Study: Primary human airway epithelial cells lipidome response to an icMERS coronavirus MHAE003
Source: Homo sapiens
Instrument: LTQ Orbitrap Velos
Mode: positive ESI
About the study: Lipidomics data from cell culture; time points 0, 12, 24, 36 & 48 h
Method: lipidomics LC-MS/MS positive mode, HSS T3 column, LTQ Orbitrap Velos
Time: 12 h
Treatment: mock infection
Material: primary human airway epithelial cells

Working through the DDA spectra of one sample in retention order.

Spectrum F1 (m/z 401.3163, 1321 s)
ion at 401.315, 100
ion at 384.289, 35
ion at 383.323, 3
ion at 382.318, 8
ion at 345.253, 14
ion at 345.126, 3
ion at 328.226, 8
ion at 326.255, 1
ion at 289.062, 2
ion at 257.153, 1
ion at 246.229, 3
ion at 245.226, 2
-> Likely formula C25H40N2O2 ([M+H]+, ion C25H41N2O2+). Confidence 0.92.
Fragment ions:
  401.315 C25H41N2O2+ (precursor)
  384.289 C25H38NO2+
  345.253 C21H33N2O2+
  328.226 C21H30NO2+
  257.153 C17H21O2+
  245.226 C18H29+

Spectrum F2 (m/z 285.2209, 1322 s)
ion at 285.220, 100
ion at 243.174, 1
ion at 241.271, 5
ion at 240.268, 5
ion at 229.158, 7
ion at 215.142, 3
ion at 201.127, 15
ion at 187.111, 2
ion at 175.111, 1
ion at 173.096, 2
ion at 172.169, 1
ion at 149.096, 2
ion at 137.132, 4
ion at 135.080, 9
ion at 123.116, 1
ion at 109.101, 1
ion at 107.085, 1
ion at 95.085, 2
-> The ion is C20H29O+. Confidence 1.00.
Fragment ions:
  285.220 C20H29O+ (precursor)
  243.174 C17H23O+
  229.158 C16H21O+
  215.142 C15H19O+
  201.127 C14H17O+
  187.111 C13H15O+
  175.111 C12H15O+
  173.096 C12H13O+
  149.096 C10H13O+
  137.132 C10H17+
  135.080 C9H11O+
  123.116 C9H15+
  109.101 C8H13+
  107.085 C8H11+
  95.085 C7H11+

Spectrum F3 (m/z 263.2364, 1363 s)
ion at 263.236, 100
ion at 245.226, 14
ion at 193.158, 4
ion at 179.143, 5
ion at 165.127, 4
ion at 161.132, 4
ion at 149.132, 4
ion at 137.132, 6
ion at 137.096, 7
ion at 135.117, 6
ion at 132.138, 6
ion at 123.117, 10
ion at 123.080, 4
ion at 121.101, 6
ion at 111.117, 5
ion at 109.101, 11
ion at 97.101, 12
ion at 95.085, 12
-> The ion is C18H31O+. Likely class: Fatty Acyls. Confidence 1.00.
Fragment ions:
  263.236 C18H31O+ (precursor)
  245.226 C18H29+
  193.158 C13H21O+
  179.143 C12H19O+
  165.127 C11H17O+
  161.132 C12H17+
  149.132 C11H17+
  137.132 C10H17+
  137.096 C9H13O+
  135.117 C10H15+
  123.117 C9H15+
  123.080 C8H11O+
  121.101 C9H13+
  111.117 C8H15+
  109.101 C8H13+
  97.101 C7H13+
  95.085 C7H11+

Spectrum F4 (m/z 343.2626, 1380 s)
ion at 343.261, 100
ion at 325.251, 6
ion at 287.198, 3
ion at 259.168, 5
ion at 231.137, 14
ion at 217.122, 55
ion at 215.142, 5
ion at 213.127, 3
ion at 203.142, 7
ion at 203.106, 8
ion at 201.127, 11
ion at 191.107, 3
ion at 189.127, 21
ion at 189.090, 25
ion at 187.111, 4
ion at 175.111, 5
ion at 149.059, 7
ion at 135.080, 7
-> Tentative composition C23H35O2+. Confidence 0.70.
Fragment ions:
  343.261 C23H35O2+ (precursor)
  325.251 C23H33O+
  259.168 C17H23O2+
  231.137 C15H19O2+
  217.122 C14H17O2+
  215.142 C15H19O+
  213.127 C15H17O+
  203.142 C14H19O+
  203.106 C13H15O2+
  201.127 C14H17O+
  191.107 C12H15O2+
  189.127 C13H17O+
  189.090 C12H13O2+
  187.111 C13H15O+
  175.111 C12H15O+
  149.059 C9H9O2+
  135.080 C9H11O+

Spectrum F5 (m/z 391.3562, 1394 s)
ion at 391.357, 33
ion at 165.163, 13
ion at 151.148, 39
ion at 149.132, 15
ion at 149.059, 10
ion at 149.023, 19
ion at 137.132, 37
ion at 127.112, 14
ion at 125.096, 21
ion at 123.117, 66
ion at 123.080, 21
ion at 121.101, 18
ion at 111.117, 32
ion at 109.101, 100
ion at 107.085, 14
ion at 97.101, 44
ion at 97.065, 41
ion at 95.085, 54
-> Best formula C26H46O2 as [M+H]+; not identified further.
Fragment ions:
  391.357 C26H47O2+ (precursor)
  165.163 C12H21+
  151.148 C11H19+
  149.132 C11H17+
  137.132 C10H17+
  127.112 C8H15O+
  125.096 C8H13O+
  123.117 C9H15+
  123.080 C8H11O+
  121.101 C9H13+
  111.117 C8H15+
  109.101 C8H13+
  107.085 C8H11+
  97.101 C7H13+
  97.065 C6H9O+
  95.085 C7H11+

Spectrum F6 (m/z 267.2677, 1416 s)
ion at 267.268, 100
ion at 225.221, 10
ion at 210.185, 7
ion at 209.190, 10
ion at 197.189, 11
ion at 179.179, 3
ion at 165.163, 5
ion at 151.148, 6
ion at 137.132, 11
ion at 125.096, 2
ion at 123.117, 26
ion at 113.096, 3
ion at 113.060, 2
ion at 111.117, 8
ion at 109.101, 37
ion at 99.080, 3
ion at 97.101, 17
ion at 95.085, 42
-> Likely formula C18H34O ([M+H]+, ion C18H35O+). Confidence 0.73.
Fragment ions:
  267.268 C18H35O+ (precursor)
  225.221 C15H29O+
  209.190 C14H25O+
  197.189 C13H25O+
  179.179 C13H23+
  165.163 C12H21+
  151.148 C11H19+
  137.132 C10H17+
  125.096 C8H13O+
  123.117 C9H15+
  113.096 C7H13O+
  111.117 C8H15+
  109.101 C8H13+
  99.080 C6H11O+
  97.101 C7H13+
  95.085 C7H11+

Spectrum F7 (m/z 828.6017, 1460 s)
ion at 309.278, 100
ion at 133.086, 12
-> Likely formula C42H82O14 ([M+NH4]+, ion C42H86NO14+). Confidence 0.97.
Fragment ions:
  309.278 C20H37O2+
  133.086 C6H13O3+
Structure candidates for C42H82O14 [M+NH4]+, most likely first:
  CCCCCCCCC=CCCCCCCCC(=O)OCCOCCOCCOCCOCCOCCOCCOCCOCCOCCOCCOCCO, p=49%
  CCCCCCCCC=CCCCCCCCC(=O)C(O)COCCOCCOCCOCCOCCOCCOCCOCCOCCOCCOCCO, p=13%
  something else, p=38%

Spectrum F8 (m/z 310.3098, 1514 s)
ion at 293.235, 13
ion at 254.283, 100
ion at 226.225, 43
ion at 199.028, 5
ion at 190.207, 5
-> The ion is C20H40NO+. Confidence 0.93.
Fragment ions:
  254.283 C17H36N+

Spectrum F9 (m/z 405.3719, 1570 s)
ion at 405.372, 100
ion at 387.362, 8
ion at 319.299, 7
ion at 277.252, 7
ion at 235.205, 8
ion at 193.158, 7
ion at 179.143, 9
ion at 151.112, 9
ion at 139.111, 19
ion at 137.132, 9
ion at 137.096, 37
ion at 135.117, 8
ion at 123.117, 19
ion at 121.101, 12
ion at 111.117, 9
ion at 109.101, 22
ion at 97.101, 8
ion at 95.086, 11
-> Tentative composition C27H49O2+. Confidence 0.80.
Fragment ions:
  405.372 C27H49O2+ (precursor)
  387.362 C27H47O+
  319.299 C22H39O+
  277.252 C19H33O+
  235.205 C16H27O+
  193.158 C13H21O+
  179.143 C12H19O+
  151.112 C10H15O+
  139.111 C9H15O+
  137.132 C10H17+
  137.096 C9H13O+
  135.117 C10H15+
  123.117 C9H15+
  121.101 C9H13+
  111.117 C8H15+
  109.101 C8H13+
  97.101 C7H13+
  95.086 C7H11+

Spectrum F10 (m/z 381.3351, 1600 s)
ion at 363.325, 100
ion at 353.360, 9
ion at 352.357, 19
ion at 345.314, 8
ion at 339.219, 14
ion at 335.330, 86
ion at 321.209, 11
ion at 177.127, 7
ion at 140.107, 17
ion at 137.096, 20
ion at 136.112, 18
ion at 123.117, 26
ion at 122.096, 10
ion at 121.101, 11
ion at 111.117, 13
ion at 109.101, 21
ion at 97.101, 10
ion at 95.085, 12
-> The ion is C24H45O3+. Confidence 0.99.
Fragment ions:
  363.325 C24H43O2+
  345.314 C24H41O+
  335.330 C23H43O+
  177.127 C12H17O+
  137.096 C9H13O+
  123.117 C9H15+
  121.101 C9H13+
  111.117 C8H15+
  109.101 C8H13+
  97.101 C7H13+
  95.085 C7H11+

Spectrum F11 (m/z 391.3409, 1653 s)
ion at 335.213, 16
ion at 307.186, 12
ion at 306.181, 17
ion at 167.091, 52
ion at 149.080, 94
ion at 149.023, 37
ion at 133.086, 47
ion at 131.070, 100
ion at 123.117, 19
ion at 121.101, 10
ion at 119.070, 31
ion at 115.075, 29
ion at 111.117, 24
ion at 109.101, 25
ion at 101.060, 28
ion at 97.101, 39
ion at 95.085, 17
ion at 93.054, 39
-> Likely formula C22H46O5 ([M+H]+, ion C22H47O5+). Confidence 0.98.
Fragment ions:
  167.091 C6H15O5+
  149.080 C6H13O4+
  131.070 C6H11O3+
  123.117 C9H15+
  121.101 C9H13+
  119.070 C5H11O3+
  115.075 C6H11O2+
  111.117 C8H15+
  109.101 C8H13+
  101.060 C5H9O2+
  97.101 C7H13+
  95.085 C7H11+
  93.054 C3H9O3+
Structure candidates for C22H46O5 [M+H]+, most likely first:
  CC(C)CCCC(C)CCCC(C)CCCOCC(O)COCC(O)CO, p=26%
  3-(3-hexadecoxy-2-hydroxypropoxy)propane-1,2-diol, CCCCCCCCCCCCCCCCOCC(O)COCC(O)CO, p=14%
  something else, p=60%

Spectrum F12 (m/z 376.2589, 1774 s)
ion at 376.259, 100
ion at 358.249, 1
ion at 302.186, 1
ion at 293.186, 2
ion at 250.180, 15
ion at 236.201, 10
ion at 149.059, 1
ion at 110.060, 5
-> Ion C21H34N3O3+; neutral C21H33N3O3, RDBE 7; structure open.
Fragment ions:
  376.259 C21H34N3O3+ (precursor)
  358.249 C21H32N3O2+
  302.186 C17H24N3O2+
  293.186 C16H25N2O3+
  250.180 C15H24NO2+
  236.201 C15H26NO+
  149.059 C9H9O2+
  110.060 C6H8NO+
